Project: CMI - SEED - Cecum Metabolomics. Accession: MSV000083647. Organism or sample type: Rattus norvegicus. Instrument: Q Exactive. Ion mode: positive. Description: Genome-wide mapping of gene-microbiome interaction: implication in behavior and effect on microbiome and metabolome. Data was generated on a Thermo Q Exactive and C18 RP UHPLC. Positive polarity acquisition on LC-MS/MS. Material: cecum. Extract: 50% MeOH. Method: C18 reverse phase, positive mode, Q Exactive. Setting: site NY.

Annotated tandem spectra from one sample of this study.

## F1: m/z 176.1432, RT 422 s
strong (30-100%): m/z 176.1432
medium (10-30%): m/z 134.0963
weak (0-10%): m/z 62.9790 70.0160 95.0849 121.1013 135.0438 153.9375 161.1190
The ion is C12H18N+.
Assigned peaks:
  95.0849: C7H11+ (C5H7N lost)
  121.1013: C9H13+ (C3H5N lost)
  134.0963: C9H12N+ (C3H6 lost)
  161.1190: C11H15N+•
  176.1432: C12H18N+ (precursor)

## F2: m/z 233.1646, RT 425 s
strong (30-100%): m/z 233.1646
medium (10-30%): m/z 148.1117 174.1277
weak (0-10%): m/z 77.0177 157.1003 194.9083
Likely formula C14H20N2O ([M+H]+, ion C14H21N2O+).
Assigned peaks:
  148.1117: C10H14N+ (C4H7NO lost)
  157.1003: C12H13+ (C2H8N2O lost)
  174.1277: C12H16N+ (C2H5NO lost)
  233.1646: C14H21N2O+ (precursor)

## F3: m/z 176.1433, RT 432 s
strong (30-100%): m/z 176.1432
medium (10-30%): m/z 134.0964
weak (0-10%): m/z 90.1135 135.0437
The ion is C12H18N+.
Assigned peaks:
  134.0964: C9H12N+ (C3H6 lost)
  176.1432: C12H18N+ (precursor)

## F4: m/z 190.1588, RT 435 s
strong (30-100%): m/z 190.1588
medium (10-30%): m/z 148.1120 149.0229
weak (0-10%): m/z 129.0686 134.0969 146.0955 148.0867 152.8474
The ion is C13H20N+.
Assigned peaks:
  134.0969: C9H12N+ (C4H8 lost)
  146.0955: C10H12N+ (C3H8 lost)
  148.1120: C10H14N+ (C3H6 lost)
  190.1588: C13H20N+ (precursor)

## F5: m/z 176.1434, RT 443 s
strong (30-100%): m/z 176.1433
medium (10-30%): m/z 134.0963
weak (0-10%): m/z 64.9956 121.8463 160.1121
The ion is C12H18N+.
Assigned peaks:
  134.0963: C9H12N+ (C3H6 lost)
  160.1121: C11H14N+ (CH4 lost)
  176.1433: C12H18N+ (precursor)

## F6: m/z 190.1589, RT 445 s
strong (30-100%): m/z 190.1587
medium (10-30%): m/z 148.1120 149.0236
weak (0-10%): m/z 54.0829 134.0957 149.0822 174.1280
The ion is C13H20N+.
Assigned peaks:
  134.0957: C9H12N+ (C4H8 lost)
  148.1120: C10H14N+ (C3H6 lost)
  174.1280: C12H16N+ (CH4 lost)
  190.1587: C13H20N+ (precursor)

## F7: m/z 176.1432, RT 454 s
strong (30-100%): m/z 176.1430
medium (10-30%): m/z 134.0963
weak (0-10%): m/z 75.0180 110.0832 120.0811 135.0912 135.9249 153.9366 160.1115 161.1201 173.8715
The ion is C12H18N+.
Assigned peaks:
  120.0811: C8H10N+ (C4H8 lost)
  134.0963: C9H12N+ (C3H6 lost)
  160.1115: C11H14N+ (CH4 lost)
  176.1430: C12H18N+ (precursor)

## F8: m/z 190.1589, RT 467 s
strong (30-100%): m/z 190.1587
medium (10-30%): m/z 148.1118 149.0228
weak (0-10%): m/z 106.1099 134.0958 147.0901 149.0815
The ion is C13H20N+.
Assigned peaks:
  134.0958: C9H12N+ (C4H8 lost)
  148.1118: C10H14N+ (C3H6 lost)
  190.1587: C13H20N+ (precursor)

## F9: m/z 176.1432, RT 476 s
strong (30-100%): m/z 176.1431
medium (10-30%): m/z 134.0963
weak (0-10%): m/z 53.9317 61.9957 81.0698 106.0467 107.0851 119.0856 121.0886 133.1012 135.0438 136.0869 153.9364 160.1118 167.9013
The ion is C12H18N+.
Assigned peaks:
  81.0698: C6H9+ (C6H9N lost)
  107.0851: C8H11+ (C4H7N lost)
  119.0856: C9H11+ (C3H7N lost)
  133.1012: C10H13+ (C2H5N lost)
  134.0963: C9H12N+ (C3H6 lost)
  160.1118: C11H14N+ (CH4 lost)
  176.1431: C12H18N+ (precursor)

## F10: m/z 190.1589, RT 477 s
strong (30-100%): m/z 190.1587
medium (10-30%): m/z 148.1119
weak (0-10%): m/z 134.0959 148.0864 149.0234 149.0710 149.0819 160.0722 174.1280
The ion is C13H20N+.
Assigned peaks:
  134.0959: C9H12N+ (C4H8 lost)
  148.1119: C10H14N+ (C3H6 lost)
  174.1280: C12H16N+ (CH4 lost)
  190.1587: C13H20N+ (precursor)

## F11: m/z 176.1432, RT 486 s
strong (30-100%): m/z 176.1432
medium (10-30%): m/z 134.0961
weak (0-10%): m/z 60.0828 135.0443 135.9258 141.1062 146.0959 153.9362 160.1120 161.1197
The ion is C12H18N+.
Assigned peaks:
  134.0961: C9H12N+ (C3H6 lost)
  146.0959: C10H12N+ (C2H6 lost)
  160.1120: C11H14N+ (CH4 lost)
  176.1432: C12H18N+ (precursor)

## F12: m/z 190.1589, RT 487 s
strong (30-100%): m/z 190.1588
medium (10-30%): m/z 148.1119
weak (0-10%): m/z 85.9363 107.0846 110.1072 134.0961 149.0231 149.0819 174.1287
The ion is C13H20N+.
Assigned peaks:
  107.0846: C8H11+ (C5H9N lost)
  134.0961: C9H12N+ (C4H8 lost)
  148.1119: C10H14N+ (C3H6 lost)
  190.1588: C13H20N+ (precursor)

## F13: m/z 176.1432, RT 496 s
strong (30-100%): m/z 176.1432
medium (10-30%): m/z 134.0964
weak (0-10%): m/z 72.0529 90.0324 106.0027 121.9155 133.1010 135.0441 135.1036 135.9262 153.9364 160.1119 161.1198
The ion is C12H18N+.
Assigned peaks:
  133.1010: C10H13+ (C2H5N lost)
  134.0964: C9H12N+ (C3H6 lost)
  160.1119: C11H14N+ (CH4 lost)
  176.1432: C12H18N+ (precursor)

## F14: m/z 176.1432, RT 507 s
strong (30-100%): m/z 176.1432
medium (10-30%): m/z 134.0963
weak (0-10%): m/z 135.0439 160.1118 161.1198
The ion is C12H18N+.
Assigned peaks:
  134.0963: C9H12N+ (C3H6 lost)
  160.1118: C11H14N+ (CH4 lost)
  176.1432: C12H18N+ (precursor)

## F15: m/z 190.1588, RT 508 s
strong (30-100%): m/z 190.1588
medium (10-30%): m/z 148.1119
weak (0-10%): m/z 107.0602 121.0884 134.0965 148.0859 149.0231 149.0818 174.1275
The ion is C13H20N+.
Assigned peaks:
  134.0965: C9H12N+ (C4H8 lost)
  148.1119: C10H14N+ (C3H6 lost)
  174.1275: C12H16N+ (CH4 lost)
  190.1588: C13H20N+ (precursor)

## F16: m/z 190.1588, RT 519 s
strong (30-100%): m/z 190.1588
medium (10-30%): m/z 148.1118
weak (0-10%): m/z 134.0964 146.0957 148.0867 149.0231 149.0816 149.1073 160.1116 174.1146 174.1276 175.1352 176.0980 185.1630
The ion is C13H20N+.
Assigned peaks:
  134.0964: C9H12N+ (C4H8 lost)
  146.0957: C10H12N+ (C3H8 lost)
  148.1118: C10H14N+ (C3H6 lost)
  160.1116: C11H14N+ (C2H6 lost)
  174.1276: C12H16N+ (CH4 lost)
  190.1588: C13H20N+ (precursor)

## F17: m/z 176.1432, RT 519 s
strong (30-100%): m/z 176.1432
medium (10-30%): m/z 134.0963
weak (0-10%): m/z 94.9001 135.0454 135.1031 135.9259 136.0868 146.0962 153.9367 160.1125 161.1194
The ion is C12H18N+.
Assigned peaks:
  134.0963: C9H12N+ (C3H6 lost)
  146.0962: C10H12N+ (C2H6 lost)
  160.1125: C11H14N+ (CH4 lost)
  176.1432: C12H18N+ (precursor)

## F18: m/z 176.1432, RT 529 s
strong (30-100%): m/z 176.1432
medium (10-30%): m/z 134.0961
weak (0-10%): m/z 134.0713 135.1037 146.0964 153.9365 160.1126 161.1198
The ion is C12H18N+.
Assigned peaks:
  134.0961: C9H12N+ (C3H6 lost)
  146.0964: C10H12N+ (C2H6 lost)
  160.1126: C11H14N+ (CH4 lost)
  161.1198: C11H15N+•
  176.1432: C12H18N+ (precursor)

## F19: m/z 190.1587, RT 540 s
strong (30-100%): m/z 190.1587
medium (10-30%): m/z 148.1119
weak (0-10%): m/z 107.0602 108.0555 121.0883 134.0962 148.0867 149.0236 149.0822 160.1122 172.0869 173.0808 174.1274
The ion is C13H20N+.
Assigned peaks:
  134.0962: C9H12N+ (C4H8 lost)
  148.1119: C10H14N+ (C3H6 lost)
  160.1122: C11H14N+ (C2H6 lost)
  174.1274: C12H16N+ (CH4 lost)
  190.1587: C13H20N+ (precursor)

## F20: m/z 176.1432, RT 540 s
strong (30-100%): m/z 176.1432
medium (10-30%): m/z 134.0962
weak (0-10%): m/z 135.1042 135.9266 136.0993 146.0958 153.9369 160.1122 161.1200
The ion is C12H18N+.
Assigned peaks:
  134.0962: C9H12N+ (C3H6 lost)
  146.0958: C10H12N+ (C2H6 lost)
  160.1122: C11H14N+ (CH4 lost)
  161.1200: C11H15N+•
  176.1432: C12H18N+ (precursor)

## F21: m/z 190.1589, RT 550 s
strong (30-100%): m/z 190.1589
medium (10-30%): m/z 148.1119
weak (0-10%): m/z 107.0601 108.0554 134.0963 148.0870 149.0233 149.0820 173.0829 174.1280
The ion is C13H20N+.
Candidates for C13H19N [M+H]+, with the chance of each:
  3,3-dimethyl-6-propan-2-yl-1,2-dihydroindole, CC(C)c1ccc2c(c1)NCC2(C)C: 0.04
  2-methyl-8-propan-2-yl-1,2,3,4-tetrahydroquinoline, CC1CCc2cccc(C(C)C)c2N1: 0.04
  3,3-dimethyl-7-propan-2-yl-1,2-dihydroindole, CC(C)c1cccc2c1NCC2(C)C: 0.04
  something else: 0.88
Assigned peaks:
  134.0963: C9H12N+ (C4H8 lost)
  148.1119: C10H14N+ (C3H6 lost)
  174.1280: C12H16N+ (CH4 lost)
  190.1589: C13H20N+ (precursor)

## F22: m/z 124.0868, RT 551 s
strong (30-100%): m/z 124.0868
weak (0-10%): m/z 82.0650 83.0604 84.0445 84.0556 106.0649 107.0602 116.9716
The ion is C6H10N3+. Class: Diazines.
Assigned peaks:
  82.0650: C5H8N+ (CH2N2 lost)
  83.0604: C4H7N2+ (C2H3N lost)
  84.0556: C3H6N3+ (C3H4 lost)
  107.0602: C6H7N2+ (NH3 lost)
  124.0868: C6H10N3+ (precursor)

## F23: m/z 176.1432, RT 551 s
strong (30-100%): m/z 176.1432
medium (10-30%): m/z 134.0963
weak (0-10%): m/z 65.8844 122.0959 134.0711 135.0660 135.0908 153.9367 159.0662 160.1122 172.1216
The ion is C12H18N+.
Assigned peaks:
  122.0959: C8H12N+ (C4H6 lost)
  134.0963: C9H12N+ (C3H6 lost)
  160.1122: C11H14N+ (CH4 lost)
  176.1432: C12H18N+ (precursor)

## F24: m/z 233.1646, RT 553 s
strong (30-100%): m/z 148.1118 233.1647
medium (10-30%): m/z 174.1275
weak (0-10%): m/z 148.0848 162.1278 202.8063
The ion is C14H21N2O+.
Assigned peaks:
  148.1118: C10H14N+ (C4H7NO lost)
  162.1278: C11H16N+ (C3H5NO lost)
  174.1275: C12H16N+ (C2H5NO lost)
  233.1647: C14H21N2O+ (precursor)

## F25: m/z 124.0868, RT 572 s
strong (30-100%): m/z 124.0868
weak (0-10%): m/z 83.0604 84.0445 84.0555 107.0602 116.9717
The ion is C6H10N3+.
Assigned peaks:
  83.0604: C4H7N2+ (C2H3N lost)
  84.0555: C3H6N3+ (C3H4 lost)
  107.0602: C6H7N2+ (NH3 lost)
  124.0868: C6H10N3+ (precursor)

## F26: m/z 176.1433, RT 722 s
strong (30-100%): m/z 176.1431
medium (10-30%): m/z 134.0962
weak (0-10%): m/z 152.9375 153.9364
The ion is C12H18N+.
Assigned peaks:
  134.0962: C9H12N+ (C3H6 lost)
  176.1431: C12H18N+ (precursor)
